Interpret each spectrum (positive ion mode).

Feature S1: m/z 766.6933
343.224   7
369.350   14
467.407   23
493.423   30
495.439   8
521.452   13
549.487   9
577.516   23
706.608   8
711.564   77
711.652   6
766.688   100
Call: Lipid: TG 44:1 (C47H88O6, [M+NH4]+). Only the total of carbons and double bonds is known. Eluted at 9.9 min.
Peaks: 766.688: precursor; 711.652: C44H87O6+ loss of C3H5N; 706.608: C44H82O6+•; 577.516: C37H69O4+; 549.487: C35H65O4+; 495.439: C31H59O4+; 493.423: C31H57O4+; 467.407: C29H55O4+; 369.350: C27H45+

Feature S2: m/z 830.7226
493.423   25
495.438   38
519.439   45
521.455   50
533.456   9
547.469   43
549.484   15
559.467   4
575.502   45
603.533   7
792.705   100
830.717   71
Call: Formula only (level 4): ion C52H96NO6+; adduct uncertain. Eluted at 9.9 min.
Peaks: 830.717: precursor; 792.705: C49H94NO6+ loss of C3H2; 603.533: C39H71O4+; 575.502: C37H67O4+; 547.469: C35H63O4+; 533.456: C34H61O4+; 521.455: C33H61O4+; 519.439: C33H59O4+; 493.423: C31H57O4+

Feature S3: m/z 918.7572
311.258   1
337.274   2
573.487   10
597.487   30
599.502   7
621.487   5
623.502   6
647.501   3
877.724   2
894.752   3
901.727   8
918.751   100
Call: Level 3: TG 56:9 | C59H96O6 | [M+NH4]+. Sum composition; the individual chains are not resolved. Eluted at 9.9 min.
Peaks: 918.751: precursor; 901.727: C59H97O6+ loss of NH3; 877.724: C57H97O6+ loss of C2H3N; 647.501: C43H67O4+; 623.502: C41H67O4+; 621.487: C41H65O4+; 599.502: C39H67O4+; 597.487: C39H65O4+; 573.487: C37H65O4+; 337.274: C21H37O3+; 311.258: C19H35O3+

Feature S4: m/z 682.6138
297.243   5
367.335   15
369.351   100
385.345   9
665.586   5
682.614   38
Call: The ion is C45H80NO3+. Likely class: Steroids and steroid derivatives. Eluted at 9.9 min.
Peaks: 682.614: precursor; 665.586: C45H77O3+ loss of NH3; 385.345: C27H45O+; 369.351: C27H45+; 367.335: C27H43+; 297.243: C18H33O3+

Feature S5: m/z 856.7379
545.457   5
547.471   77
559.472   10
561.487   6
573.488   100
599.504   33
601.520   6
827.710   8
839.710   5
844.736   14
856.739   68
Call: triacylglycerol; TG 51:5; C54H94O6; [M+NH4]+. Eluted at 10.0 min.
Peaks: 856.739: precursor; 839.710: C54H95O6+ loss of NH3; 827.710: C53H95O6+ loss of CH3N; 601.520: C39H69O4+; 599.504: C39H67O4+; 573.488: C37H65O4+; 561.487: C36H65O4+; 559.472: C36H63O4+; 547.471: C35H63O4+; 545.457: C35H61O4+

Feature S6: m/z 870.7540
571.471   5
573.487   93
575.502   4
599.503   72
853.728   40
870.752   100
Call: [M+NH4]+ of TG 52:5, C55H96O6 (rule-based lipid annotation). Only the total of carbons and double bonds is known. Eluted at 10.0 min.
Peaks: 870.752: precursor; 853.728: C55H97O6+ loss of NH3; 599.503: C39H67O4+; 575.502: C37H67O4+; 573.487: C37H65O4+; 571.471: C37H63O4+

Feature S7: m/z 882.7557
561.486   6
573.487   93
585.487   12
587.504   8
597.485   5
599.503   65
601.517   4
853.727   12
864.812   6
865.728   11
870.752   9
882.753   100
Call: Lipid: TG 53:6 (C56H96O6, [M+NH4]+). Eluted at 10.0 min.
Peaks: 882.753: precursor; 865.728: C56H97O6+ loss of NH3; 853.727: C55H97O6+ loss of CH3N; 601.517: C39H69O4+; 599.503: C39H67O4+; 597.485: C39H65O4+; 587.504: C38H67O4+; 585.487: C38H65O4+; 573.487: C37H65O4+; 561.486: C36H65O4+

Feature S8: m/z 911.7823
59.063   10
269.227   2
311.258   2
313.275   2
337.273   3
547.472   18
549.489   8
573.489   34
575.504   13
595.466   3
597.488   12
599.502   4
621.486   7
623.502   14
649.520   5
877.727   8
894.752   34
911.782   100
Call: The ion is C57H103N2O6+. This ion alone may not settle the call. Eluted at 10.0 min.
Peaks: 911.782: precursor; 894.752: C57H100NO6+ loss of NH3; 621.486: C36H65N2O6+; 597.488: C39H65O4+; 595.466: C34H63N2O6+; 575.504: C37H67O4+; 573.489: C37H65O4+; 549.489: C35H65O4+; 337.273: C21H37O3+; 313.275: C19H37O3+; 311.258: C19H35O3+; 269.227: C20H29+

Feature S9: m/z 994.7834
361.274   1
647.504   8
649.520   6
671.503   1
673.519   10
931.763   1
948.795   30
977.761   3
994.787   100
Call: Level 3: TG 62:13 | C65H100O6 | [M+NH4]+. Only the total of carbons and double bonds is known. Eluted at 10.1 min.
Peaks: 994.787: precursor; 977.761: C65H101O6+ loss of NH3; 673.519: C45H69O4+; 671.503: C45H67O4+; 649.520: C43H69O4+; 647.504: C43H67O4+; 361.274: C23H37O3+

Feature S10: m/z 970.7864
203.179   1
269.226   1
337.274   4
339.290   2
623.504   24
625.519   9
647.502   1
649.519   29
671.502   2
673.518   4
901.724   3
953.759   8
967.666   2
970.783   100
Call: Lipid: TG 60:11 (C63H100O6, [M+NH4]+). Eluted at 10.1 min.
Peaks: 970.783: precursor; 953.759: C63H101O6+ loss of NH3; 901.724: C59H97O6+ loss of C4H7N; 673.518: C45H69O4+; 671.502: C45H67O4+; 649.519: C43H69O4+; 647.502: C43H67O4+; 625.519: C41H69O4+; 623.504: C41H67O4+; 339.290: C21H39O3+; 337.274: C21H37O3+; 269.226: C20H29+; 203.179: C15H23+

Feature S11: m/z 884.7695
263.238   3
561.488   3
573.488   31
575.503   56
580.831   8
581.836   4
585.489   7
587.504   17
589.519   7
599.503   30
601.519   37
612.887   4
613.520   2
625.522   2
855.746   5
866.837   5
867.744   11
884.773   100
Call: Lipid: TG 53:5 (C56H98O6, [M+NH4]+). Eluted at 10.2 min.
Peaks: 884.773: precursor; 867.744: C56H99O6+ loss of NH3; 855.746: C55H99O6+ loss of CH3N; 625.522: C41H69O4+; 613.520: C40H69O4+; 601.519: C39H69O4+; 599.503: C39H67O4+; 589.519: C38H69O4+; 587.504: C38H67O4+; 585.489: C38H65O4+; 575.503: C37H67O4+; 573.488: C37H65O4+; 561.488: C36H65O4+; 263.238: C18H31O+

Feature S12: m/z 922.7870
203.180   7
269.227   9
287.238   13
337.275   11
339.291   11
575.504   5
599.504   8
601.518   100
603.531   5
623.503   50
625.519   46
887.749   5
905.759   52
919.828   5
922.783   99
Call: triacylglycerol; TG 56:7; C59H100O6; [M+NH4]+. Eluted at 10.2 min.
Peaks: 922.783: precursor; 905.759: C59H101O6+ loss of NH3; 887.749: C59H99O5+ loss of H2O + NH3; 625.519: C41H69O4+; 623.503: C41H67O4+; 601.518: C39H69O4+; 599.504: C39H67O4+; 575.504: C37H67O4+; 339.291: C21H39O3+; 337.275: C21H37O3+; 287.238: C20H31O+; 269.227: C20H29+; 203.180: C15H23+

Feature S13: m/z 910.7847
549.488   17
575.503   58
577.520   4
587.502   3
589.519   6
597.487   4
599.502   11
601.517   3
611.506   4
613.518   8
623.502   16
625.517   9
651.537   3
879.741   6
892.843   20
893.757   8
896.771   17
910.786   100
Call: The ion is C58H104NO6+. Likely class: Glycerolipids. Eluted at 10.3 min.
Peaks: 910.786: precursor; 896.771: C57H102NO6+ loss of CH2; 893.757: C58H101O6+ loss of NH3; 879.741: C57H99O6+ loss of CH5N; 651.537: C43H71O4+; 625.517: C41H69O4+; 623.502: C41H67O4+; 613.518: C40H69O4+; 611.506: C40H67O4+; 601.517: C39H69O4+; 599.502: C39H67O4+; 597.487: C39H65O4+; 589.519: C38H69O4+; 587.502: C38H67O4+; 577.520: C37H69O4+; 575.503: C37H67O4+; 549.488: C35H65O4+

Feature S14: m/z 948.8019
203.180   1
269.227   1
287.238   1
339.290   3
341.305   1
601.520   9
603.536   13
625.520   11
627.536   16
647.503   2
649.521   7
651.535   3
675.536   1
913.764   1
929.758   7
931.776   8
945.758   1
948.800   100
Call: triacylglycerol; TG 58:8; C61H102O6; [M+NH4]+. Eluted at 10.4 min.
Peaks: 948.800: precursor; 931.776: C61H103O6+ loss of NH3; 913.764: C61H101O5+ loss of H2O + NH3; 675.536: C45H71O4+; 651.535: C43H71O4+; 649.521: C43H69O4+; 647.503: C43H67O4+; 627.536: C41H71O4+; 625.520: C41H69O4+; 603.536: C39H71O4+; 601.520: C39H69O4+; 341.305: C21H41O3+; 339.290: C21H39O3+; 287.238: C20H31O+; 269.227: C20H29+; 203.180: C15H23+

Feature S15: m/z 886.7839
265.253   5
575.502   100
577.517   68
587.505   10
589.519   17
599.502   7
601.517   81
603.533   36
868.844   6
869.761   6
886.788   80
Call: [M+NH4]+ of TG 53:4, C56H100O6 (rule-based lipid annotation). Eluted at 10.4 min.
Peaks: 886.788: precursor; 869.761: C56H101O6+ loss of NH3; 603.533: C39H71O4+; 601.517: C39H69O4+; 599.502: C39H67O4+; 589.519: C38H69O4+; 587.505: C38H67O4+; 577.517: C37H69O4+; 575.502: C37H67O4+; 265.253: C18H33O+

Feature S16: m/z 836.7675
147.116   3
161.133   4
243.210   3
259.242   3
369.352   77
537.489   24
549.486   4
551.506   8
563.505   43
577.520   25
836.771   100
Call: triacylglycerol; TG 49:1; C52H98O6; [M+NH4]+. Eluted at 10.5 min.
Peaks: 836.771: precursor; 577.520: C37H69O4+; 563.505: C36H67O4+; 551.506: C35H67O4+; 549.486: C35H65O4+; 537.489: C34H65O4+; 369.352: C27H45+; 259.242: C19H31+; 243.210: C18H27+; 161.133: C12H17+; 147.116: C11H15+

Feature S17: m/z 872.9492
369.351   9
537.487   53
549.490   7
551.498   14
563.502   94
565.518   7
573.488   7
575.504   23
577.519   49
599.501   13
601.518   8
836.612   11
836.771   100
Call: Not annotated. Eluted at 10.5 min.

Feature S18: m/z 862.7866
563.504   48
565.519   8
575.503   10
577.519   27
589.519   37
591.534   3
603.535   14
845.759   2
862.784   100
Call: Level 3: TG 51:2 | C54H100O6 | [M+NH4]+. Eluted at 10.5 min.
Peaks: 862.784: precursor; 845.759: C54H101O6+ loss of NH3; 603.535: C39H71O4+; 591.534: C38H71O4+; 589.519: C38H69O4+; 577.519: C37H69O4+; 575.503: C37H67O4+; 565.519: C36H69O4+; 563.504: C36H67O4+

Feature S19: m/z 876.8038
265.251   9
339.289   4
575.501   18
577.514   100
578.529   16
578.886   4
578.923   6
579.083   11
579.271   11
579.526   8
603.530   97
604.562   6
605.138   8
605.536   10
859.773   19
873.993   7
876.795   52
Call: Lipid: TG 52:2 (C55H102O6, [M+NH4]+). Eluted at 10.7 min.
Peaks: 876.795: precursor; 859.773: C55H103O6+ loss of NH3; 575.501: C37H67O4+; 339.289: C21H39O3+; 265.251: C18H33O+

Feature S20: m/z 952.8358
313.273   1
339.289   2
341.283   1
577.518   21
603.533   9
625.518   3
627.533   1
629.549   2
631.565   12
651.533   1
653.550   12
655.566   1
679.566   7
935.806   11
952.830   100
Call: Lipid: TG 58:6 (C61H106O6, [M+NH4]+). Sum composition; the individual chains are not resolved. Eluted at 10.7 min.
Peaks: 952.830: precursor; 935.806: C61H107O6+ loss of NH3; 679.566: C45H75O4+; 655.566: C43H75O4+; 653.550: C43H73O4+; 651.533: C43H71O4+; 631.565: C41H75O4+; 629.549: C41H73O4+; 627.533: C41H71O4+; 625.518: C41H69O4+; 603.533: C39H71O4+; 577.518: C37H69O4+; 341.283: C24H37O+; 339.289: C21H39O3+; 313.273: C19H37O3+

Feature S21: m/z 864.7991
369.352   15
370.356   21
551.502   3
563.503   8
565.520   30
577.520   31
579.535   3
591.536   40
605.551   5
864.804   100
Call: triacylglycerol; TG 51:1; C54H102O6; [M+NH4]+. Eluted at 10.8 min.
Peaks: 864.804: precursor; 605.551: C39H73O4+; 591.536: C38H71O4+; 579.535: C37H71O4+; 577.520: C37H69O4+; 565.520: C36H69O4+; 563.503: C36H67O4+; 551.502: C35H67O4+; 369.352: C27H45+

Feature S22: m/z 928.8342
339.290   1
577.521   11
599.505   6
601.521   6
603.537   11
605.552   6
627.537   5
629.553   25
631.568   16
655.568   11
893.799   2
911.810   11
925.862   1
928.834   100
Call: triacylglycerol; TG 56:4; C59H106O6; [M+NH4]+. Eluted at 10.8 min.
Peaks: 928.834: precursor; 911.810: C59H107O6+ loss of NH3; 893.799: C59H105O5+ loss of H2O + NH3; 655.568: C43H75O4+; 631.568: C41H75O4+; 629.553: C41H73O4+; 627.537: C41H71O4+; 605.552: C39H73O4+; 603.537: C39H71O4+; 601.521: C39H69O4+; 599.505: C39H67O4+; 577.521: C37H69O4+; 339.290: C21H39O3+

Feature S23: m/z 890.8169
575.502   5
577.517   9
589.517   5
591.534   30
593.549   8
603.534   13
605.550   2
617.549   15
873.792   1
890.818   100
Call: triacylglycerol; TG 53:2; C56H104O6; [M+NH4]+. Sum composition; the individual chains are not resolved. Eluted at 10.8 min.
Peaks: 890.818: precursor; 873.792: C56H105O6+ loss of NH3; 617.549: C40H73O4+; 605.550: C39H73O4+; 603.534: C39H71O4+; 593.549: C38H73O4+; 591.534: C38H71O4+; 589.517: C38H69O4+; 577.517: C37H69O4+; 575.502: C37H67O4+

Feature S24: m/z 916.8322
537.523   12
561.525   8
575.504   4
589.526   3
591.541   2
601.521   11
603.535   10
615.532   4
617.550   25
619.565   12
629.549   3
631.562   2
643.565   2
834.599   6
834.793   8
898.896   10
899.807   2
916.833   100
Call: The ion is C58H110NO6+. Likely class: Glycerolipids. Eluted at 10.9 min.
Peaks: 916.833: precursor; 899.807: C58H107O6+ loss of NH3; 834.793: C53H104NO5+ loss of C5H6O; 643.565: C42H75O4+; 629.549: C41H73O4+; 619.565: C40H75O4+; 617.550: C40H73O4+; 615.532: C40H71O4+; 603.535: C39H71O4+; 601.521: C39H69O4+; 575.504: C37H67O4+; 561.525: C37H69O3+; 537.523: C35H69O3+

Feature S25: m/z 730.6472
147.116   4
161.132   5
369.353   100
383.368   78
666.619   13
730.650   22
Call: CE 23:5, C50H80O2, [M+NH4]+; cholesteryl ester by its class-specific fragments. Double-bond position and branching are not determined. Eluted at 10.9 min.
Peaks: 730.650: precursor; 666.619: C45H80NO2+ loss of C5H4; 383.368: C28H47+; 369.353: C27H45+; 161.132: C12H17+

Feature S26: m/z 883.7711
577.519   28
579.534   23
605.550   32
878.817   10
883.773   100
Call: Best ion formula, uncertain: C55H104NaO6+. Eluted at 10.9 min.

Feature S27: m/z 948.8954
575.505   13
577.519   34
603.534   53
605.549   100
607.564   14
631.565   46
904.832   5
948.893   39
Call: Ion C60H118NO6+, likely [M+NH4]+ of C60H114O6; structure open. Likely class: Glycerolipids. Eluted at 10.9 min.
Peaks: 948.893: precursor; 904.832: C57H110NO6+ loss of C3H8; 607.564: C39H75O4+; 605.549: C39H73O4+; 577.519: C37H69O4+

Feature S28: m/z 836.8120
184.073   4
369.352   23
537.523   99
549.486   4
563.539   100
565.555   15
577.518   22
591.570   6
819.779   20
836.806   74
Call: Best ion formula, uncertain: C53H106NO5+. Eluted at 11.0 min.
Peaks: 836.806: precursor; 819.779: C53H103O5+ loss of NH3; 591.570: C39H75O3+; 565.555: C37H73O3+; 563.539: C37H71O3+; 537.523: C35H69O3+; 369.352: C27H45+

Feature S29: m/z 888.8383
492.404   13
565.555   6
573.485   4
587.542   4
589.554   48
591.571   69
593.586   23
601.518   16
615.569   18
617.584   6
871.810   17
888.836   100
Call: Best ion formula, uncertain: C57H110NO5+. Eluted at 11.1 min.
Peaks: 888.836: precursor; 871.810: C57H107O5+ loss of NH3; 617.584: C41H77O3+; 615.569: C41H75O3+; 593.586: C39H77O3+; 591.571: C39H75O3+; 589.554: C39H73O3+; 587.542: C39H71O3+; 565.555: C37H73O3+; 492.404: C30H54NO4+

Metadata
Preparation in this study: Plasma from 10-month-old offspring analysed by untargeted QTOF LC-MS; pooled plasma, experiment pool and lipid standard runs included.
Study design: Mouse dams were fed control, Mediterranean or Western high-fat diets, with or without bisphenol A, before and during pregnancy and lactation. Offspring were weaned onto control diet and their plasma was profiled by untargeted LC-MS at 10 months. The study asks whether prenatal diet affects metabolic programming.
Run type: pooled QC
Title: Metabolomics Workbench ST000670 - GNPS - Exposure to high fat diets and bisphenol
